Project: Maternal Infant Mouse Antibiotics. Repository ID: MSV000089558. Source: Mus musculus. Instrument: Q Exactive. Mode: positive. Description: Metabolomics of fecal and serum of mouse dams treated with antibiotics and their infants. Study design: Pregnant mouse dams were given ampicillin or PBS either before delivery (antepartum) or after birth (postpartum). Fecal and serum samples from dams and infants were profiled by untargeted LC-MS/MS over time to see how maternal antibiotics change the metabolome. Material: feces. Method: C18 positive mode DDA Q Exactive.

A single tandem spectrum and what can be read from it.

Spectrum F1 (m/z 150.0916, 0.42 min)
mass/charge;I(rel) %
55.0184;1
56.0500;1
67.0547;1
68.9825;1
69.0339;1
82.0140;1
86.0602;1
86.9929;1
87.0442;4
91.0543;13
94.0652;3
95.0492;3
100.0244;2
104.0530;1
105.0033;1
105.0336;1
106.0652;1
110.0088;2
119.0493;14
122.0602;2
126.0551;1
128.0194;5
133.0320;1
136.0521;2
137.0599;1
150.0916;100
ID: Ion formula C9H12NO+; adduct and structure open.
Assigned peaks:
  55.0184 = C3H3O+ (loss of C6H9N)
  56.0500 = C3H6N+ (loss of C6H6O)
  67.0547 = C5H7+ (loss of C4H5NO)
  69.0339 = C4H5O+ (loss of C5H7N)
  86.0602 = C4H8NO+ (loss of C5H4)
  91.0543 = C7H7+ (loss of C2H5NO)
  94.0652 = C6H8N+ (loss of C3H4O)
  95.0492 = C6H7O+ (loss of C3H5N)
  105.0336 = C7H5O+ (loss of C2H7N)
  106.0652 = C7H8N+ (loss of C2H4O)
  119.0493 = C8H7O+ (loss of CH5N)
  122.0602 = C7H8NO+ (loss of C2H4)
  150.0916 = precursor
Chance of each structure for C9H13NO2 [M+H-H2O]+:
  3-methoxytyramine, COc1cc(CCN)ccc1O, p=22%
  other, p=78%
